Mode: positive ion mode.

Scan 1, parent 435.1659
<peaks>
(82.0658,94) (C5H8N+)
(120.0441,125) (C7H6NO+)
(130.0638,127)
(147.0535,410)
(167.0595,234) (C11H7N2+)
(172.1127,92)
(173.0725,91)
(182.0970,287) (C13H12N+)
(183.0916,999) (C12H11N2+)
(184.0741,114)
(185.0706,296) (C11H9N2O+)
(185.1074,220) (C12H13N2+)
(186.2202,298)
(197.1069,319) (C13H13N2+)
(199.1233,443) (C13H15N2+)
(205.0630,149) (C13H7N3+•)
(213.1037,93)
(217.0578,180) (C6H9N4O5+)
(225.1035,402) (C14H13N2O+)
(243.1126,957) (C14H15N2O2+)
(286.0970,114) (C18H12N3O+)
(316.0604,87)
</peaks>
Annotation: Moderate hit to Tryptoquivaline Q, CC1(C)NC2N(C1=O)c1ccccc1C2(O)CC(C(=O)O)n1cnc2ccccc2c1=O; C23H22N4O5 as [M+H]+. The formula is firmer than the structure. Belongs to Organoheterocyclic compounds > Diazanaphthalenes. Retention 4.2 min.

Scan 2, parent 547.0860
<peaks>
(190.0597,48)
(297.0740,105) (C17H13O5+)
(301.0664,47)
(313.0716,49) (C17H13O6+)
(314.0799,154)
(315.0842,297)
(323.1479,62)
(341.0651,712) (C18H13O7+)
(369.0627,41) (C19H13O8+)
(385.4357,57)
(413.1041,43) (C25H17O6+)
(457.0878,57)
(463.0990,105) (C25H19O9+)
(473.0827,86)
(485.0874,259) (C27H17O9+)
(486.0857,41)
(491.0993,111) (C26H19O10+)
(501.0822,198) (C27H17O10+)
(519.0939,528) (C27H19O11+)
(529.0736,250) (C28H17O11+)
(530.0838,63)
(547.0872,999) (C28H19O12+ (precursor))
</peaks>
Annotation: Likely formula C28H18O12 ([M+H]+, ion C28H19O12+). (p = 0.95). Retention 4.2 min.
Structure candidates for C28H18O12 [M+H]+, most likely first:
- CC1Cc2cc(O)c3c(c2C(=O)O1)C(=O)C(O)=C(C1=C(O)C(=O)c2c(c(O)cc4c2C(=O)OC(C)C4)C1=O)C3=O: 21%
- Bisnorxanthomegnin, CC1Cc2cc3c(c(O)c2C(=O)O1)C(O)=C(C1=C(O)c2c(cc4c(c2O)C(=O)OC(C)C4)C(=O)C1=O)C(=O)C3=O: 16%
- O=C1C=C(O)C(=C2C(=O)C(c3c(O)cc(O)c(-c4cc(O)cc(O)c4)c3O)=C2O)C(O)=C1c1cc(O)cc(O)c1: 9%
- not listed: 54%

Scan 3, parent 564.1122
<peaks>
(123.0790,62)
(196.0963,83)
(228.1172,125)
(283.0594,61) (C16H11O5+)
(310.1527,31)
(314.0747,50)
(315.0867,103) (C17H15O6+)
(341.0658,96) (C18H13O7+)
(360.0695,36)
(369.0639,37)
(458.0639,67)
(485.0863,91) (C27H17O9+)
(492.6916,35)
(501.0891,34)
(518.1757,33)
(519.0921,243) (C27H19O11+)
(529.0727,117) (C28H17O11+)
(537.6462,60)
(547.0845,999) (C28H19O12+)
(547.3221,22)
(564.1096,481) (C28H22NO12+ (precursor))
</peaks>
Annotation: Ion formula C28H22NO12+; adduct and structure open. (p = 0.96). Retention 4.2 min.

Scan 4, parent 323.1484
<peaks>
(95.0869,26)
(109.1012,24)
(121.0619,33)
(125.0942,21)
(149.0760,20)
(163.0380,27)
(175.0385,108) (C10H7O3+)
(176.0388,24)
(187.0367,42)
(189.0520,65)
(199.0387,26)
(203.0322,31)
(203.0692,21)
(205.0478,21)
(217.0478,41)
(227.0692,29)
(269.1176,177) (C17H17O3+)
(287.1268,999) (C17H19O4+)
(305.1380,37)
(323.1458,28) (C17H23O6+ (precursor))
</peaks>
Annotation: Likely formula C17H22O6 ([M+H]+, ion C17H23O6+). (p = 0.91). Retention 4.2 min.

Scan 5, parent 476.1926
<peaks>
(185.1066,113) (C12H13N2+)
(213.1023,999) (C13H13N2O+)
(228.0759,71) (C12H10N3O2+)
(246.0870,75) (C12H12N3O3+)
(270.1233,29)
(440.1710,92) (C25H22N5O3+)
(458.1806,259) (C25H24N5O4+)
</peaks>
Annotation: Level 3: related to the [M+H]+ ion of Scequinadoline I, CC(C)C1(O)NC(=O)C(CC2(O)c3ccccc3N3C(=O)C(C)(C)NC32)n2c1nc1ccccc1c2=O, with -C2H4 (-28.0313 Da). Likely C25H25N5O5, observed as [M+H]+. The formula is firmer than the structure. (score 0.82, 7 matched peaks). Retention 4.3 min.

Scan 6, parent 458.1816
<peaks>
(138.0071,30)
(185.1060,160) (C12H13N2+)
(201.0983,21) (C7H13N4O3+)
(213.1020,999) (C13H13N2O+)
(228.0755,63) (C12H10N3O2+)
(240.0745,34)
(242.1276,27)
(246.0866,100) (C12H12N3O3+)
(253.0909,31)
(270.1193,26)
(376.8534,37)
(388.0784,40)
(440.1733,70) (C25H22N5O3+)
(458.1813,122) (C25H24N5O4+ (precursor))
</peaks>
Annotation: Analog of BRD-K35234321-001-01-9 (CC1C(=O)N2c3ccccc3C3(O)CC4C(=O)NC(C)(c5nc6ccccc6c(=O)n54)N1C23); mass difference +14.0157, +CH2. So [M+H]+ of C25H23N5O4. The formula is firmer than the structure. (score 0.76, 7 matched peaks) Co-elutes with scan 5, which gives this ion as a fragment: possibly formed in the source. Retention 4.3 min.

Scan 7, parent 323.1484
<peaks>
(95.0810,24)
(113.1003,16)
(193.0488,66) (C10H9O4+)
(205.0482,28) (C11H9O4+)
(207.0623,53)
(217.0516,32)
(223.0609,29) (C11H11O5+)
(261.1483,17)
(269.1169,73) (C17H17O3+)
(287.1266,560) (C17H19O4+)
(298.1526,18)
(302.0925,22)
(305.1371,345) (C17H21O5+)
(323.1483,999) (C17H23O6+ (precursor))
</peaks>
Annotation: Likely formula C17H22O6 ([M+H]+, ion C17H23O6+). (p = 0.86). Retention 4.3 min.

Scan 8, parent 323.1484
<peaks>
(95.0863,87) (C7H11+)
(161.0599,68) (C10H9O2+)
(175.0380,107) (C10H7O3+)
(185.0612,21)
(187.0389,21)
(187.0742,36)
(189.0555,27)
(191.0701,45) (C11H11O3+)
(193.0496,37)
(199.0400,28)
(203.0374,26)
(203.0686,29)
(205.0479,21)
(213.0486,35)
(217.0474,56)
(227.1046,27)
(259.1313,37)
(269.1165,174) (C17H17O3+)
(287.1274,999) (C17H19O4+)
(305.1331,65)
</peaks>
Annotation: Likely formula C17H22O6 ([M+H]+, ion C17H23O6+). (p = 0.91). Retention 4.3 min.

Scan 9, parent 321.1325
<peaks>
(95.0852,96) (C7H11+)
(107.0489,103) (C7H7O+)
(111.0804,29)
(159.0753,21)
(177.0535,98) (C10H9O3+)
(275.1212,130)
(285.1098,103)
(285.1718,28)
(303.1231,999) (C17H19O5+)
(304.1265,34)
(321.1315,869) (C17H21O6+ (precursor))
</peaks>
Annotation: Likely formula C17H20O6 ([M+H]+, ion C17H21O6+). (p = 0.93). Retention 4.3 min.
Structure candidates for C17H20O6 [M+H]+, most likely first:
- CC(CO)C1CCC2=Cc3c(cc(CC(=O)O)oc3=O)OC2C1: 21%
- mycophenolic acid, COc1c(C)c2c(c(O)c1CC=C(C)CCC(=O)O)C(=O)OC2: 20%
- CC(=CCc1c(O)c2c(c(C)c1CO)COC2=O)CCC(=O)O: 7%
- not listed: 52%

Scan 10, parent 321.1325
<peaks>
(109.1000,82)
(121.0992,119)
(128.0692,64)
(137.0572,82)
(163.0355,103)
(175.0380,305) (C10H7O3+)
(188.0447,82)
(191.0389,83)
(191.0682,90)
(203.0334,136) (C11H7O4+)
(211.1103,71) (C15H15O+)
(215.0693,81) (C13H11O3+)
(217.0482,269) (C12H9O4+)
(217.1215,100) (C14H17O2+)
(229.0835,72)
(257.1168,70) (C16H17O3+)
(269.0105,80)
(273.1120,143) (C16H17O4+)
(275.1293,168) (C16H19O4+)
(285.1103,368) (C17H17O4+)
(303.1245,999) (C17H19O5+)
(304.1287,91)
</peaks>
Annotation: Likely formula C17H20O6 ([M+H]+, ion C17H21O6+). (p = 0.94). Retention 4.3 min.

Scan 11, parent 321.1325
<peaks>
(55.0526,306)
(67.0527,270)
(69.0340,332) (C4H5O+)
(69.0709,612) (C5H9+)
(77.0383,574) (C6H5+)
(81.0687,267) (C6H9+)
(83.0863,245) (C6H11+)
(95.0135,241) (C5H3O2+)
(103.0567,219)
(107.0495,254) (C7H7O+)
(110.0630,172)
(119.0473,392)
(121.0267,216)
(121.0655,423) (C8H9O+)
(131.0473,861)
(171.0445,264) (C11H7O2+)
(175.0388,999) (C10H7O3+)
(189.0555,729) (C11H9O3+)
(190.0310,203)
(217.0469,237)
(229.0517,172)
(239.0667,380)
</peaks>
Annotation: Likely formula C17H20O6 ([M+H]+, ion C17H21O6+). (p = 0.98). Retention 4.3 min.

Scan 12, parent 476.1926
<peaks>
(185.1075,64) (C12H13N2+)
(186.2199,21)
(213.1026,999) (C13H13N2O+)
(228.0760,46) (C12H10N3O2+)
(246.0857,90) (C12H12N3O3+)
(440.1715,110) (C25H22N5O3+)
(458.1809,152) (C25H24N5O4+)
</peaks>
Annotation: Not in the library, but it fragments like Scequinadoline I (CC(C)C1(O)NC(=O)C(CC2(O)c3ccccc3N3C(=O)C(C)(C)NC32)n2c1nc1ccccc1c2=O) offset by -28.0313 = -C2H4. Ion C25H26N5O5+, neutral C25H25N5O5. The formula is firmer than the structure. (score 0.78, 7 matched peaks). Retention 4.4 min.

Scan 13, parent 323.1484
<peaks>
(43.0181,15) (C2H3O+)
(95.0843,9)
(175.0377,14) (C10H7O3+)
(175.0770,9)
(193.0493,16) (C10H9O4+)
(205.0482,15) (C11H9O4+)
(217.0470,16)
(259.0721,17)
(259.1250,18)
(269.1165,74) (C17H17O3+)
(277.1476,7)
(287.1272,316) (C17H19O4+)
(305.1378,342) (C17H21O5+)
(305.1723,11)
(323.1481,999) (C17H23O6+ (precursor))
</peaks>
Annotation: Likely formula C17H22O6 ([M+H]+, ion C17H23O6+). (p = 0.86). Retention 4.4 min.

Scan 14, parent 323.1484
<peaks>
(59.0488,35)
(67.0544,26)
(95.0861,29)
(109.1005,23)
(139.1125,21)
(175.0392,162) (C10H7O3+)
(176.0444,23)
(187.0413,34)
(189.0171,22)
(189.0568,25)
(199.0400,33)
(201.1275,34)
(203.0338,29)
(217.0508,26)
(227.0687,21)
(241.0851,23)
(259.1306,57)
(269.1174,173) (C17H17O3+)
(279.1595,20)
(287.1273,999) (C17H19O4+)
(305.1397,54) (C17H21O5+)
(323.1478,67) (C17H23O6+ (precursor))
</peaks>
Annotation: Likely formula C17H22O6 ([M+H]+, ion C17H23O6+). (p = 0.90). Retention 4.4 min.

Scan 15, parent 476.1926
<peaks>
(69.0342,27)
(120.0442,22)
(168.0819,21)
(170.0828,33)
(185.1074,71) (C12H13N2+)
(186.2207,93)
(213.1030,999) (C13H13N2O+)
(228.0750,85) (C12H10N3O2+)
(241.0587,24)
(242.1273,35)
(246.0858,92) (C12H12N3O3+)
(258.0858,27)
(270.1215,30)
(422.1374,23)
(430.1854,39)
(440.1736,120) (C25H22N5O3+)
(458.1818,305) (C25H24N5O4+)
(459.1888,43)
</peaks>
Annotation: Likely formula C25H25N5O5 ([M+H]+, ion C25H26N5O5+). Class: Diazanaphthalenes. (p = 0.87). Retention 4.4 min.

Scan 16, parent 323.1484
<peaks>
(95.0843,46)
(107.0481,28)
(107.0847,27)
(109.1005,93) (C8H13+)
(113.0967,25)
(131.0467,39)
(149.0845,32)
(163.1459,35)
(175.0394,73) (C10H7O3+)
(187.0413,35)
(189.0554,141) (C11H9O3+)
(191.0361,31)
(193.0492,40) (C10H9O4+)
(199.0741,30)
(203.0293,56)
(215.0657,43)
(227.0718,31)
(231.1334,28)
(259.1322,60) (C16H19O3+)
(269.1158,156) (C17H17O3+)
(287.1269,999) (C17H19O4+)
(305.1344,107)
</peaks>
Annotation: Likely formula C17H22O6 ([M+H]+, ion C17H23O6+). (p = 0.91). Retention 4.4 min.

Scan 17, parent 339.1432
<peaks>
(93.0665,28)
(259.1360,44)
(285.1055,79)
(303.1217,999) (C17H19O5+)
(319.0110,22)
(321.1325,408) (C17H21O6+)
(339.1453,401) (C17H23O7+ (precursor))
</peaks>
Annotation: Likely formula C17H22O7 ([M+H]+, ion C17H23O7+). (p = 0.85). Retention 4.5 min.

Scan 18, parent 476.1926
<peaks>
(213.1023,640) (C13H13N2O+)
(228.0763,64) (C12H10N3O2+)
(440.1718,999) (C25H22N5O3+)
(458.1817,545) (C25H24N5O4+)
(476.1922,92) (C25H26N5O5+ (precursor))
</peaks>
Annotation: Likely formula C25H25N5O5 ([M+H]+, ion C25H26N5O5+). Class: Diazanaphthalenes. (p = 0.96). Retention 4.5 min.
Structure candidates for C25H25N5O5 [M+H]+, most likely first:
- CC1(C)NC2N(C1=O)c1ccccc1C2(O)CC1C(=O)NC(C)(O)c2nc3ccccc3c(=O)n21 (in silico): 19%
- not listed: 81%

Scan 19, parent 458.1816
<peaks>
(185.1095,25)
(213.1025,803) (C13H13N2O+)
(228.0754,64) (C12H10N3O2+)
(440.1720,999) (C25H22N5O3+)
(458.1821,638) (C25H24N5O4+ (precursor))
</peaks>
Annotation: Ion formula C25H24N5O4+; adduct and structure open. Class: Diazanaphthalenes. (p = 1.00). Retention 4.5 min.

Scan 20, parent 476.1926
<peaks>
(213.1025,643) (C13H13N2O+)
(228.0768,66) (C12H10N3O2+)
(440.1721,999) (C25H22N5O3+)
(458.1826,591) (C25H24N5O4+)
(476.1926,104) (C25H26N5O5+ (precursor))
</peaks>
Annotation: Likely formula C25H25N5O5 ([M+H]+, ion C25H26N5O5+). Class: Diazanaphthalenes. (p = 0.96). Retention 4.5 min.
Structure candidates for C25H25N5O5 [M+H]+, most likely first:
- CC1(C)NC2N(C1=O)c1ccccc1C2(O)CC1C(=O)NC(C)(O)c2nc3ccccc3c(=O)n21 (in silico): 19%
- not listed: 81%

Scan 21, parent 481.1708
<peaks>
(147.0551,69) (C8H7N2O+)
(183.0913,397) (C12H11N2+)
(186.0774,127) (C11H10N2O+•)
(191.0812,761) (C10H11N2O2+)
(199.0846,47)
(211.0867,210) (C13H11N2O+)
(213.1028,38) (C13H13N2O+)
(255.1135,41) (C15H15N2O2+)
(256.0851,99) (C17H10N3+)
(261.0879,37) (C13H13N2O4+)
(273.0882,45) (C14H13N2O4+)
(330.1202,75)
(355.1575,44) (C22H19N4O+)
(357.1358,36)
(383.1469,176)
(401.1603,596)
(402.1631,42)
(409.1292,34)
(445.1520,139) (C24H21N4O5+)
(446.1585,678) (C24H22N4O5+•)
(463.1616,113) (C24H23N4O6+)
(481.1706,999) (C24H25N4O7+ (precursor))
</peaks>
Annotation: Likely formula C24H24N4O7 ([M+H]+, ion C24H25N4O7+). (p = 0.92). Retention 4.5 min.
Structure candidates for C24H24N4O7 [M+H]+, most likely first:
- CC(O)c1nc2ccccc2c(=O)n1C(CC1(O)c2ccccc2N2C(=O)C(C)N(O)C21)C(=O)O (in silico): 10%
- not listed: 90%

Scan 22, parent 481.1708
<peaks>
(147.0552,55) (C8H7N2O+)
(156.0806,35)
(173.0706,114) (C10H9N2O+)
(183.0913,999) (C12H11N2+)
(186.0785,381) (C11H10N2O+•)
(191.0808,726) (C10H11N2O2+)
(197.0725,44)
(199.0855,257) (C12H11N2O+)
(211.0858,132) (C13H11N2O+)
(212.0948,32)
(213.1035,39)
(227.0795,78)
(255.1113,39)
(256.0840,157) (C14H12N2O3+•)
(257.0891,38)
(273.0872,89) (C14H13N2O4+)
(291.0972,32)
(330.1200,42)
(383.1469,58)
(401.1577,35)
(446.1539,44)
(463.1630,40)
</peaks>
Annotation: Likely formula C24H24N4O7 ([M+H]+, ion C24H25N4O7+). (p = 0.91). Retention 4.5 min.

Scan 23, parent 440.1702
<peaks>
(62.0607,25)
(137.0814,26)
(139.0716,40)
(185.1073,161) (C12H13N2+)
(213.1020,999) (C13H13N2O+)
(228.0769,102) (C12H10N3O2+)
(240.0768,27)
(422.1613,28)
(431.1038,24)
</peaks>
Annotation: Ion formula C25H22N5O3+; adduct and structure open. (p = 0.98). Retention 4.6 min.

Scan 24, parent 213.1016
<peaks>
(68.0487,50) (C4H6N+)
(107.0853,74)
(141.0681,60)
(144.0806,342) (C10H10N+)
(156.0684,78)
(157.0726,60)
(167.0716,45)
(168.0825,306)
(170.0816,48)
(185.1078,999) (C12H13N2+)
(213.0985,34)
</peaks>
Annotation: Ion formula C13H13N2O+; adduct and structure open. (p = 0.99). Retention 4.6 min.

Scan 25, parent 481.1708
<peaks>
(147.0556,47) (C8H7N2O+)
(183.0921,495) (C12H11N2+)
(185.0708,86) (C11H9N2O+)
(186.0782,216) (C11H10N2O+•)
(191.0812,845) (C10H11N2O2+)
(199.0887,92)
(211.0862,219) (C13H11N2O+)
(215.0838,47)
(227.0793,60)
(255.1135,135) (C15H15N2O2+)
(256.0797,45)
(273.0853,40) (C14H13N2O4+)
(330.1232,80) (C20H16N3O2+)
(373.1652,63)
(383.1485,110)
(401.1591,786)
(409.1290,43)
(427.1371,44)
(445.1468,144)
(446.1576,879) (C24H22N4O5+•)
(463.1592,212) (C24H23N4O6+)
(481.1710,999) (C24H25N4O7+ (precursor))
</peaks>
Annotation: Likely formula C24H24N4O7 ([M+H]+, ion C24H25N4O7+). (p = 0.92). Retention 4.6 min.
Structure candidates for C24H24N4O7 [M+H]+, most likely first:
- CC(O)c1nc2ccccc2c(=O)n1C(CC1(O)c2ccccc2N2C(=O)C(C)N(O)C21)C(=O)O (in silico): 10%
- not listed: 90%

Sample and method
Organism: Penicillium atrosanguineum
MS platform: 6545 Q-TOF LC/MS
Preparation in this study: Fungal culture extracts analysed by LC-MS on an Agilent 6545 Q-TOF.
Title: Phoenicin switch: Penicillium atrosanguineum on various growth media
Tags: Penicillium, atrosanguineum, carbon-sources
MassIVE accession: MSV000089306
